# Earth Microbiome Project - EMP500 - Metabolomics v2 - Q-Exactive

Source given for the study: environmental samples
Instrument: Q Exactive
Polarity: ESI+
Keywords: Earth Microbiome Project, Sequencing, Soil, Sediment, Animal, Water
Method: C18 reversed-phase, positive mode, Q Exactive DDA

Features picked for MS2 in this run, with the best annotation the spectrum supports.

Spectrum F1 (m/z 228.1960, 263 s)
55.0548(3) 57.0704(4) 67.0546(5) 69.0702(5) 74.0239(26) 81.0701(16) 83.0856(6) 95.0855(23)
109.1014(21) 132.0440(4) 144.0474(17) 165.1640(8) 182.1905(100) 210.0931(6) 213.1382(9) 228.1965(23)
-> Likely formula C13H25NO2 ([M+H]+, ion C13H26NO2+). Likely class: Carboxylic acids and derivatives. Estimated probability 0.94.
Ranked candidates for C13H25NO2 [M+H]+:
  2-aminotridec-12-enoic acid, C=CCCCCCCCCCC(N)C(=O)O 0.22
  not listed 0.78
Assigned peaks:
  67.0546 C5H7+
  69.0702 C5H9+
  74.0239 C2H4NO2+
  81.0701 C6H9+
  83.0856 C6H11+
  95.0855 C7H11+
  109.1014 C8H13+
  165.1640 C12H21+ (loss of CH5NO2)
  182.1905 C12H24N+ (loss of CH2O2)
  228.1965 precursor

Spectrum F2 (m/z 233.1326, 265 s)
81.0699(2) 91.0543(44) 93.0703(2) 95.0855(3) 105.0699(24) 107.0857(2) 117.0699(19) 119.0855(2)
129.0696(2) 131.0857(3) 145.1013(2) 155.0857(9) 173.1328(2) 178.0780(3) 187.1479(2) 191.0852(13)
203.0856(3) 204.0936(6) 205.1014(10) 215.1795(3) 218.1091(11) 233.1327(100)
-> The ion is C18H17+. Estimated probability 1.00.
Assigned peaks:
  91.0543 C7H7+
  93.0703 C7H9+
  95.0855 C7H11+
  105.0699 C8H9+
  107.0857 C8H11+
  117.0699 C9H9+
  129.0696 C10H9+
  131.0857 C10H11+
  145.1013 C11H13+ (loss of C7H4)
  155.0857 C12H11+ (loss of C6H6)
  191.0852 C15H11+ (loss of C3H6)
  203.0856 C16H11+ (loss of C2H6)
  204.0936 C16H12+•
  205.1014 C16H13+ (loss of C2H4)
  218.1091 C17H14+•
  233.1327 precursor

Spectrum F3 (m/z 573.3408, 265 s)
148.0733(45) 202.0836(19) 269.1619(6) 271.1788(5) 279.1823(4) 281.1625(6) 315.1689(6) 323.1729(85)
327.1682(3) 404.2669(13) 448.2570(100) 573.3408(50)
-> No annotation.

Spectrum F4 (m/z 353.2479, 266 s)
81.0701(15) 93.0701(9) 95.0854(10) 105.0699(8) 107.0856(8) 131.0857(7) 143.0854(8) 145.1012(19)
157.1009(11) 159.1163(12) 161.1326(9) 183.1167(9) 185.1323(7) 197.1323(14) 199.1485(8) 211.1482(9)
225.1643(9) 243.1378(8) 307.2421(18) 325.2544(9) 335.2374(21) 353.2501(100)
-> Not annotated.

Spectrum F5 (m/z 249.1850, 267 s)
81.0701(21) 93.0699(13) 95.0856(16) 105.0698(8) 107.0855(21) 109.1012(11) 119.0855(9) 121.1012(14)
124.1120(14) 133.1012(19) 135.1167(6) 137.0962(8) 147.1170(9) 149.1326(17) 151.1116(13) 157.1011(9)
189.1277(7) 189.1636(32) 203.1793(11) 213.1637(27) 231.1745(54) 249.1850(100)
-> The ion is C16H25O2+. Estimated probability 1.00.
Assigned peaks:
  81.0701 C6H9+
  93.0699 C7H9+
  95.0856 C7H11+
  105.0698 C8H9+
  107.0855 C8H11+
  109.1012 C8H13+
  119.0855 C9H11+
  137.0962 C9H13O+
  149.1326 C11H17+
  151.1116 C10H15O+ (loss of C6H10O)
  189.1277 C13H17O+ (loss of C3H8O)
  189.1636 C14H21+ (loss of C2H4O2)
  203.1793 C15H23+ (loss of CH2O2)
  213.1637 C16H21+ (loss of 2 H2O)
  231.1745 C16H23O+ (loss of H2O)
  249.1850 precursor

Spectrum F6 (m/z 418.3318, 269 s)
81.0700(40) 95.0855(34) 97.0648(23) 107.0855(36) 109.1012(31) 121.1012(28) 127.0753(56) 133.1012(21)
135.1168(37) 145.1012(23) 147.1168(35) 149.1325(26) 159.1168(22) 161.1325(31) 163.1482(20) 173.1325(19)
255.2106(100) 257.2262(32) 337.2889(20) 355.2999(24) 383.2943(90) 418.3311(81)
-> The ion is C26H44NO3+. Likely class: Steroids and steroid derivatives. Estimated probability 1.00.
Assigned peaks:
  81.0700 C6H9+
  95.0855 C7H11+
  97.0648 C6H9O+
  107.0855 C8H11+
  109.1012 C8H13+
  127.0753 C7H11O2+
  145.1012 C11H13+
  149.1325 C11H17+
  159.1168 C12H15+
  161.1325 C12H17+
  163.1482 C12H19+
  173.1325 C13H17+
  255.2106 C19H27+
  257.2262 C19H29+
  337.2889 C25H37+ (loss of CH7NO3)
  355.2999 C25H39O+ (loss of CH5NO2)
  383.2943 C26H39O2+ (loss of H2O + NH3)
  418.3311 precursor

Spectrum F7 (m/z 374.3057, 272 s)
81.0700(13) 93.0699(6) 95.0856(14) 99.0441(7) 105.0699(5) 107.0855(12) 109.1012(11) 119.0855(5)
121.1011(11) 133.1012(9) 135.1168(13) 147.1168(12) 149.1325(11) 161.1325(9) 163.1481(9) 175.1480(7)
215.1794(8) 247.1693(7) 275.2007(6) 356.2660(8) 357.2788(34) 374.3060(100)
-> The ion is C24H40NO2+. Estimated probability 1.00.
Assigned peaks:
  81.0700 C6H9+
  93.0699 C7H9+
  95.0856 C7H11+
  99.0441 C5H7O2+
  105.0699 C8H9+
  107.0855 C8H11+
  109.1012 C8H13+
  119.0855 C9H11+
  149.1325 C11H17+
  161.1325 C12H17+
  163.1481 C12H19+
  175.1480 C13H19+
  215.1794 C16H23+
  247.1693 C16H23O2+
  275.2007 C18H27O2+ (loss of C6H13N)
  357.2788 C24H37O2+ (loss of NH3)
  374.3060 precursor

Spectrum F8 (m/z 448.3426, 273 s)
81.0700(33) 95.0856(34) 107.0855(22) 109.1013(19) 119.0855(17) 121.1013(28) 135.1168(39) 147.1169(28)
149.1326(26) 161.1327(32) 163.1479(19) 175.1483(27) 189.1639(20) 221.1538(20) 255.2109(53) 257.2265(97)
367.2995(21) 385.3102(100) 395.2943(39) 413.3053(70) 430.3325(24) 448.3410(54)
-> The ion is C27H46NO4+. Estimated probability 1.00.
Assigned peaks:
  81.0700 C6H9+
  95.0856 C7H11+
  107.0855 C8H11+
  109.1013 C8H13+
  119.0855 C9H11+
  149.1326 C11H17+
  161.1327 C12H17+
  163.1479 C12H19+
  175.1483 C13H19+
  189.1639 C14H21+
  221.1538 C14H21O2+
  255.2109 C19H27+
  257.2265 C19H29+
  367.2995 C26H39O+ (loss of CH7NO3)
  385.3102 C26H41O2+ (loss of CH5NO2)
  395.2943 C27H39O2+ (loss of 2 H2O + NH3)
  413.3053 C27H41O3+ (loss of H2O + NH3)
  430.3325 C27H44NO3+ (loss of H2O)
  448.3410 precursor
